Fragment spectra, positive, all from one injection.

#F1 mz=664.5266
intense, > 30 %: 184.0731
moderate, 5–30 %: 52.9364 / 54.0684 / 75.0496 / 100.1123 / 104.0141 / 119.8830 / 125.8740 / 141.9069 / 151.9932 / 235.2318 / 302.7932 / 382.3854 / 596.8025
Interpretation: Level 3: PC O-28:0 | C36H74NO7P | [M+H]+. RT 10.2 min. Energy setting: 30.
Assigned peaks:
  184.0731: C5H15NO4P+
  100.1123: C6H14N+

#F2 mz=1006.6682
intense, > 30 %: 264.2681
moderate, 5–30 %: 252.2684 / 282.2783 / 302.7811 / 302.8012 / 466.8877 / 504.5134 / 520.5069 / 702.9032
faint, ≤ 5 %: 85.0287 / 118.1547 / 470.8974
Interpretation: Unknown. RT 10.2 min. Energy setting: 30.

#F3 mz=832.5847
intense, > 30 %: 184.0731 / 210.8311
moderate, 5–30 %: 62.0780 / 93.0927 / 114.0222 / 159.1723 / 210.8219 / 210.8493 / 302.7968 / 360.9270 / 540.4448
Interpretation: Level 3: PC 40:7 | C48H82NO8P | [M+H]+. RT 10.2 min. Energy setting: 30.
Assigned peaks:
  184.0731: C5H15NO4P+

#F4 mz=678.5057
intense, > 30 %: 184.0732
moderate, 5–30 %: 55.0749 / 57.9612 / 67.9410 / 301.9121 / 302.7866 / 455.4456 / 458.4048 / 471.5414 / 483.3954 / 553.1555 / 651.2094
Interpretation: Level 3: PC 28:0 | C36H72NO8P | [M+H]+. RT 10.2 min. Energy setting: 30.
Assigned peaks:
  455.4456: C29H59O3+
  184.0732: C5H15NO4P+

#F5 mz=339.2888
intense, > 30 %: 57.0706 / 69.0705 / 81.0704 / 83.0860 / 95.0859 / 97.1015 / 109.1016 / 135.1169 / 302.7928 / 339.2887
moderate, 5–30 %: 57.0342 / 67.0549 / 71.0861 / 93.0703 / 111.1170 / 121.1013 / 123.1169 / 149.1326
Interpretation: Composition C21H39O3+; not identified further. Class: Glycerolipids. Possibly formed in the source. Estimated probability 1.00. RT 10.3 min. Energy setting: 30.
Assigned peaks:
  339.2887: C21H39O3+ precursor
  149.1326: C11H17+
  135.1169: C10H15+
  123.1169: C9H15+
  121.1013: C9H13+
  111.1170: C8H15+
  109.1016: C8H13+
  97.1015: C7H13+
  95.0859: C7H11+
  93.0703: C7H9+
  83.0860: C6H11+
  81.0704: C6H9+
  71.0861: C5H11+
  69.0705: C5H9+
  67.0549: C5H7+
  57.0706: C4H9+
  57.0342: C3H5O+

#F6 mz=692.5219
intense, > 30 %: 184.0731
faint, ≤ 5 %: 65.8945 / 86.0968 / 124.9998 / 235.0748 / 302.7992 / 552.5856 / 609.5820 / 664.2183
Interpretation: [M+H]+ of PC 29:0, C37H74NO8P (rule-based lipid annotation). RT 10.3 min. Energy setting: 30.
Assigned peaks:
  184.0731: C5H15NO4P+
  86.0968: C5H12N+

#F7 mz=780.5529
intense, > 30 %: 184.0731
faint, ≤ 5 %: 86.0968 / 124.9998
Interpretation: Ion C44H79NO8P+, likely [M+H]+ of C44H78NO8P; structure open. Class: Glycerophospholipids. Estimated probability 1.00. RT 10.3 min. Energy setting: 30.
Assigned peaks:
  184.0731: C5H15NO4P+
  86.0968: C5H12N+

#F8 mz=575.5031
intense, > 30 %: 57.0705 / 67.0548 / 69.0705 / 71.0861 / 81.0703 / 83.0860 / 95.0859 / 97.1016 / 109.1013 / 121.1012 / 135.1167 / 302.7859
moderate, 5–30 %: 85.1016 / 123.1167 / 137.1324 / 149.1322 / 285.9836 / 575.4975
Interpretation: Composition C37H67O4+; not identified further. Class: Glycerolipids. Estimated probability 1.00. RT 10.3 min. Energy setting: 30.
Assigned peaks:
  149.1322: C11H17+
  137.1324: C10H17+
  135.1167: C10H15+
  123.1167: C9H15+
  121.1012: C9H13+
  109.1013: C8H13+
  97.1016: C7H13+
  95.0859: C7H11+
  85.1016: C6H13+
  83.0860: C6H11+
  81.0703: C6H9+
  71.0861: C5H11+
  69.0705: C5H9+
  67.0548: C5H7+
  57.0705: C4H9+

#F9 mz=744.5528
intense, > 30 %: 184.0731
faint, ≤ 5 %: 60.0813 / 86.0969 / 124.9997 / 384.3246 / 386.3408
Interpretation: Composition C41H79NO8P+; not identified further. Estimated probability 1.00. RT 10.3 min. Energy setting: 30.
Assigned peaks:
  184.0731: C5H15NO4P+

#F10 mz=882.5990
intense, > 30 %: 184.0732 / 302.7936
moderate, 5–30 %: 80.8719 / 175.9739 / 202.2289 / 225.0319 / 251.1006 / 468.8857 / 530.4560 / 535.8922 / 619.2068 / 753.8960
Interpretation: Fragments are those of a phosphatidylcholine. Mass fits PC 44:10, C52H84NO8P, as [M+H]+. RT 10.4 min. Energy setting: 30.
Assigned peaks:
  225.0319: C10H10O4P+
  184.0732: C5H15NO4P+
  175.9739: C4H3NO5P+

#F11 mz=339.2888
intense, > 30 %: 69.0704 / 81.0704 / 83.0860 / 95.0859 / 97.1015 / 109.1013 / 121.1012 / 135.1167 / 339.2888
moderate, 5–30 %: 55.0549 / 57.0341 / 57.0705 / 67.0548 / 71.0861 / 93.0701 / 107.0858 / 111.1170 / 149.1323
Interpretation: Composition C21H39O3+; not identified further. Class: Glycerolipids. Possibly formed in the source. Estimated probability 1.00. RT 10.5 min. Energy setting: 30.
Assigned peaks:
  339.2888: C21H39O3+ precursor
  149.1323: C11H17+
  135.1167: C10H15+
  121.1012: C9H13+
  111.1170: C8H15+
  109.1013: C8H13+
  107.0858: C8H11+
  97.1015: C7H13+
  95.0859: C7H11+
  93.0701: C7H9+
  83.0860: C6H11+
  81.0704: C6H9+
  71.0861: C5H11+
  69.0704: C5H9+
  67.0548: C5H7+
  57.0705: C4H9+
  57.0341: C3H5O+
  55.0549: C4H7+

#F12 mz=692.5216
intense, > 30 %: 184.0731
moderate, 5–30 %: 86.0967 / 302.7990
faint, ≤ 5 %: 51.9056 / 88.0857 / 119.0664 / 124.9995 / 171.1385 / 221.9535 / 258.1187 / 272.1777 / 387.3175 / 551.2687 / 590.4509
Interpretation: phosphatidylcholine; PC 29:0; C37H74NO8P; [M+H]+. RT 10.5 min. Energy setting: 30.
Assigned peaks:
  184.0731: C5H15NO4P+
  86.0967: C5H12N+

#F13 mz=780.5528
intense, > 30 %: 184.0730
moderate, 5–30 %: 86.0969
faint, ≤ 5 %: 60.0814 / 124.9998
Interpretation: Ion C44H79NO8P+, likely [M+H]+ of C44H78NO8P; structure open. Class: Glycerophospholipids. Estimated probability 1.00. RT 10.5 min. Energy setting: 30.
Assigned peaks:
  184.0730: C5H15NO4P+
  86.0969: C5H12N+

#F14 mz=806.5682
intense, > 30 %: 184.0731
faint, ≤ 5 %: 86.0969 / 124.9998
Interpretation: Lipid PC 38:6 (C46H80NO8P, [M+H]+); chains and positions are not fixed. Estimated probability 0.97. RT 10.5 min. Energy setting: 30.
Assigned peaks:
  184.0731: C5H15NO4P+
  86.0969: C5H12N+

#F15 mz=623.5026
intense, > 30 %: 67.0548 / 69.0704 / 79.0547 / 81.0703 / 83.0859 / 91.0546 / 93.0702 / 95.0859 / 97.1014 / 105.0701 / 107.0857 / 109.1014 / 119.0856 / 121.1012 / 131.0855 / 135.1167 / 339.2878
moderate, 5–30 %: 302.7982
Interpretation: Composition C41H67O4+; not identified further. Estimated probability 0.97. RT 10.5 min. Energy setting: 30.
Assigned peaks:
  135.1167: C10H15+
  131.0855: C10H11+
  121.1012: C9H13+
  119.0856: C9H11+
  109.1014: C8H13+
  107.0857: C8H11+
  105.0701: C8H9+
  97.1014: C7H13+
  95.0859: C7H11+
  93.0702: C7H9+
  91.0546: C7H7+
  83.0859: C6H11+
  81.0703: C6H9+
  79.0547: C6H7+
  69.0704: C5H9+
  67.0548: C5H7+

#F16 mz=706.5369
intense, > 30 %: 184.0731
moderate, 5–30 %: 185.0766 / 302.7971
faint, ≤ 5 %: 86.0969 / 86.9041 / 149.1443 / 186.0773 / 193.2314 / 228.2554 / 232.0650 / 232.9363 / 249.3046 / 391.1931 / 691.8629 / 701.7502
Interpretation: Level 3: PC 30:0 | C38H76NO8P | [M+H]+. RT 10.5 min. Energy setting: 30.
Assigned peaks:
  184.0731: C5H15NO4P+

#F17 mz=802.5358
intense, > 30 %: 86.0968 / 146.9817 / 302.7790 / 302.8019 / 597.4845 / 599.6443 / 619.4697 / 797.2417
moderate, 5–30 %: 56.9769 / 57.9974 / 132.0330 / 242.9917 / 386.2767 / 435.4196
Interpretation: Lipid PC 36:5 (C44H78NO8P, [M+Na]+); chains and positions are not fixed. Another ion of the same compound would help confirm this. Estimated probability 0.93. RT 10.5 min. Energy setting: 30.
Assigned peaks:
  435.4196: C29H55O2+
  242.9917: C6H7NNaO6P+•
  146.9817: C2H5NaO4P+
  86.0968: C5H12N+

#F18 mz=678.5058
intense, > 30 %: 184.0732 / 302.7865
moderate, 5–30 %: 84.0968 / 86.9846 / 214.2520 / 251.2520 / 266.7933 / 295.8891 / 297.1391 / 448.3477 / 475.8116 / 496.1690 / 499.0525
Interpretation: phosphatidylcholine; PC 28:0; C36H72NO8P; [M+H]+. RT 10.5 min. Energy setting: 30.
Assigned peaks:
  184.0732: C5H15NO4P+

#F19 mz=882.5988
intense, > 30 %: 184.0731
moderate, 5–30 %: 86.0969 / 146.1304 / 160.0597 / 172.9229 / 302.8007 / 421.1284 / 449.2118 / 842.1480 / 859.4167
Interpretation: Fragments are those of a phosphatidylcholine. Mass fits PC 44:10, C52H84NO8P, as [M+H]+. RT 10.5 min. Energy setting: 30.
Assigned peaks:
  449.2118: C31H29O3+
  184.0731: C5H15NO4P+
  86.0969: C5H12N+

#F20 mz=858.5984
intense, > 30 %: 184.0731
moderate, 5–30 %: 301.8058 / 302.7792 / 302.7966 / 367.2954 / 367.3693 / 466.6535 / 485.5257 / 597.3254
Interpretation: Level 3: PC 42:8 | C50H84NO8P | [M+H]+. Only the total of carbons and double bonds is known. RT 10.6 min. Energy setting: 30.
Assigned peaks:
  184.0731: C5H15NO4P+

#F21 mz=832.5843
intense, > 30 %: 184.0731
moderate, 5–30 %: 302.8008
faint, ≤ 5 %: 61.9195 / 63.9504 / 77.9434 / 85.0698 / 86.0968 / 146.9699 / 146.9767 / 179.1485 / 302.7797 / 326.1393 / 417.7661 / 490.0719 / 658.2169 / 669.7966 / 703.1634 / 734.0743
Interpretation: [M+H]+ of PC 40:7, C48H82NO8P (rule-based lipid annotation). RT 10.6 min. Energy setting: 30.
Assigned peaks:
  184.0731: C5H15NO4P+

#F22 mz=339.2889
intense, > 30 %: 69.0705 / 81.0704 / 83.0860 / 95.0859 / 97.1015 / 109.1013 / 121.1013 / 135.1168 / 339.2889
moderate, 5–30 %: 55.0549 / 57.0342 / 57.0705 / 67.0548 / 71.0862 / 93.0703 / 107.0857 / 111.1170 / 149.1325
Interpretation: Composition C21H39O3+; not identified further. Possibly formed in the source. Estimated probability 1.00. RT 10.6 min. Energy setting: 30.
Assigned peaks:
  339.2889: C21H39O3+ precursor
  149.1325: C11H17+
  135.1168: C10H15+
  121.1013: C9H13+
  111.1170: C8H15+
  109.1013: C8H13+
  107.0857: C8H11+
  97.1015: C7H13+
  95.0859: C7H11+
  93.0703: C7H9+
  83.0860: C6H11+
  81.0704: C6H9+
  71.0862: C5H11+
  69.0705: C5H9+
  67.0548: C5H7+
  57.0705: C4H9+
  57.0342: C3H5O+
  55.0549: C4H7+

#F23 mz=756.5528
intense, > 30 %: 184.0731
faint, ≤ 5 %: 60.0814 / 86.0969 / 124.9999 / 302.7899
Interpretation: Level 3: PC 34:3 | C42H78NO8P | [M+H]+. Only the total of carbons and double bonds is known. RT 10.6 min. Energy setting: 30.
Assigned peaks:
  184.0731: C5H15NO4P+
  86.0969: C5H12N+

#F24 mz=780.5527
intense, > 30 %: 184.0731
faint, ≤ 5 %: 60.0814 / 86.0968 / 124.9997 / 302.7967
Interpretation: Fragments are those of a phosphatidylcholine. Mass fits PC 36:5, C44H78NO8P, as [M+H]+. RT 10.6 min. Energy setting: 30.
Assigned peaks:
  184.0731: C5H15NO4P+
  86.0968: C5H12N+

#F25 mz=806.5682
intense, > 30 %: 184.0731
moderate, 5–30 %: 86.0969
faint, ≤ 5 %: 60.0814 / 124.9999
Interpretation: Lipid PC 38:6 (C46H80NO8P, [M+H]+); chains and positions are not fixed. Estimated probability 0.97. RT 10.7 min. Energy setting: 30.
Assigned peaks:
  184.0731: C5H15NO4P+
  86.0969: C5H12N+

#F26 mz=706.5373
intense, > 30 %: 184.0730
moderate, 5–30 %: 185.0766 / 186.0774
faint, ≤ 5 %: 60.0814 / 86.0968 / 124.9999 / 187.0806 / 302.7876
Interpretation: Ion C38H77NO8P+, likely [M+H]+ of C38H76NO8P; structure open. Class: Glycerophospholipids. Estimated probability 0.97. RT 10.7 min. Energy setting: 30.
Assigned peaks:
  184.0730: C5H15NO4P+

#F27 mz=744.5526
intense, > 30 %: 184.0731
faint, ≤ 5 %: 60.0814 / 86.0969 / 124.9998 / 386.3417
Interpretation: Composition C41H79NO8P+; not identified further. Class: Glycerophospholipids. Estimated probability 1.00. RT 10.7 min. Energy setting: 30.
Assigned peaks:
  184.0731: C5H15NO4P+

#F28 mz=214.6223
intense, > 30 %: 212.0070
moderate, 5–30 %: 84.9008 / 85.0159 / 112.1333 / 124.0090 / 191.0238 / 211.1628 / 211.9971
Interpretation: Unknown. RT 10.7 min. Energy setting: 30.

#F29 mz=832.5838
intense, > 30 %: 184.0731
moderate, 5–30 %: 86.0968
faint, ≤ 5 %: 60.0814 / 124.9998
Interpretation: Ion C48H83NO8P+, likely [M+H]+ of C48H82NO8P; structure open. Class: Glycerophospholipids. Estimated probability 1.00. RT 10.8 min. Energy setting: 30.
Assigned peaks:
  184.0731: C5H15NO4P+
  86.0968: C5H12N+

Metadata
Instrument: Thermo Q Exactive HF-X Orbitrap
Run type: pooled QC
Method: data-dependent MS2, positive mode
Sample: chromatography: Reversed phase; Thermo Accucore C30 (150 x 2.1mm,2.6um); material: Hep3B Cells
Dataset: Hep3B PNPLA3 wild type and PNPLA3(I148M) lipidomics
